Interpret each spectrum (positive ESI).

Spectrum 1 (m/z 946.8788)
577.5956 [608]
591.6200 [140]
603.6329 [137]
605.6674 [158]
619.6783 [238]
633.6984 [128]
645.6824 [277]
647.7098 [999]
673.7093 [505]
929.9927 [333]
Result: Ion formula C60H116NO6+; adduct and structure open. (p = 0.97). Eluted at 4358 s.
Assigned peaks: m/z 577.5956 C39H77O2+ | m/z 619.6783 C43H87O+ | m/z 647.7098 C45H91O+

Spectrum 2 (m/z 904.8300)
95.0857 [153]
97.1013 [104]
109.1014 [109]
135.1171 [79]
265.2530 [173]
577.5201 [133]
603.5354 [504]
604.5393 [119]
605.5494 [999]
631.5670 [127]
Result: [M+NH4]+ of TG 54:2, C57H106O6 (rule-based lipid annotation). Only the total of carbons and double bonds is known. Eluted at 4395 s.
Assigned peaks: m/z 95.0857 C7H11+ | m/z 97.1013 C7H13+ | m/z 109.1014 C8H13+ | m/z 135.1171 C10H15+ | m/z 265.2530 C18H33O+ | m/z 577.5201 C37H69O4+ | m/z 603.5354 C39H71O4+ | m/z 605.5494 C39H73O4+ | m/z 631.5670 C41H75O4+

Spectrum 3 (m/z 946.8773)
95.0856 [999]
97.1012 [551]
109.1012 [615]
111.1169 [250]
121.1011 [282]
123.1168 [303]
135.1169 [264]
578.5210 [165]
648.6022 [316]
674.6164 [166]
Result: Ion formula probably C60H116NO6+. Eluted at 4356 s.
Assigned peaks: m/z 95.0856 C7H11+ | m/z 97.1012 C7H13+ | m/z 109.1012 C8H13+ | m/z 111.1169 C8H15+ | m/z 121.1011 C9H13+ | m/z 123.1168 C9H15+ | m/z 135.1169 C10H15+

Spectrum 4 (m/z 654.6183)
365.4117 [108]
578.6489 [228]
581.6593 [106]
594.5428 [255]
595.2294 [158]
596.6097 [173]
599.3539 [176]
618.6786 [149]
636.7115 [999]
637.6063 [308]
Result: Not annotated. Eluted at 4359 s.

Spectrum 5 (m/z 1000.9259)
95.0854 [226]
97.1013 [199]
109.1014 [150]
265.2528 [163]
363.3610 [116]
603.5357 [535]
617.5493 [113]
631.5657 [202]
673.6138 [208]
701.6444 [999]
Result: [M+NH4]+ of TG 61:3, C64H118O6 (rule-based lipid annotation). Eluted at 4389 s.
Assigned peaks: m/z 95.0854 C7H11+ | m/z 97.1013 C7H13+ | m/z 109.1014 C8H13+ | m/z 265.2528 C18H33O+ | m/z 363.3610 C25H47O+ | m/z 603.5357 C39H71O4+ | m/z 617.5493 C40H73O4+ | m/z 631.5657 C41H75O4+ | m/z 673.6138 C44H81O4+ | m/z 701.6444 C46H85O4+

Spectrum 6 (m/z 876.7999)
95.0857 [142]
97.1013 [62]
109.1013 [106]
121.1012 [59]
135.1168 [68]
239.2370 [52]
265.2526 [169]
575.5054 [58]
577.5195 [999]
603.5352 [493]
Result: triacylglycerol; TG 52:2; C55H102O6; [M+NH4]+. Eluted at 4397 s.
Assigned peaks: m/z 95.0857 C7H11+ | m/z 97.1013 C7H13+ | m/z 109.1013 C8H13+ | m/z 121.1012 C9H13+ | m/z 135.1168 C10H15+ | m/z 239.2370 C16H31O+ | m/z 265.2526 C18H33O+ | m/z 575.5054 C37H67O4+ | m/z 577.5195 C37H69O4+ | m/z 603.5352 C39H71O4+

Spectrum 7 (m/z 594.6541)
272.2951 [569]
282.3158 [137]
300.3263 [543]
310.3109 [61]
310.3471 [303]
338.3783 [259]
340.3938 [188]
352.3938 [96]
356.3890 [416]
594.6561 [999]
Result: Ion formula C40H84NO+; adduct and structure open. Class: Organonitrogen compounds. (p = 0.97). Eluted at 4386 s.
Assigned peaks: m/z 272.2951 C17H38NO+ | m/z 282.3158 C19H40N+ | m/z 300.3263 C19H42NO+ | m/z 310.3471 C21H44N+ | m/z 338.3783 C23H48N+ | m/z 340.3938 C23H50N+ | m/z 352.3938 C24H50N+ | m/z 356.3890 C23H50NO+ | m/z 594.6561 C40H84NO+ (precursor)

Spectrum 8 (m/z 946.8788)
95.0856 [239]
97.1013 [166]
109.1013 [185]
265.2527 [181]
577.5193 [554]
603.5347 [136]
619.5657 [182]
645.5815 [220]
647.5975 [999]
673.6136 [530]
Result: [M+NH4]+ of TG 57:2, C60H112O6 (rule-based lipid annotation). Eluted at 4358 s.
Assigned peaks: m/z 95.0856 C7H11+ | m/z 97.1013 C7H13+ | m/z 109.1013 C8H13+ | m/z 265.2527 C18H33O+ | m/z 577.5193 C37H69O4+ | m/z 603.5347 C39H71O4+ | m/z 619.5657 C40H75O4+ | m/z 645.5815 C42H77O4+ | m/z 647.5975 C42H79O4+ | m/z 673.6136 C44H81O4+

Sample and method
Source: Homo sapiens
MS platform: LTQ Orbitrap Velos
Material: primary human airway epithelial cells
Time: 36 h
Extract: MPLEx chloroform/methanol, lipid phase
Method: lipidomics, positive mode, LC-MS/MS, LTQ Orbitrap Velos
Treatment: icMERS-CoV infection
Data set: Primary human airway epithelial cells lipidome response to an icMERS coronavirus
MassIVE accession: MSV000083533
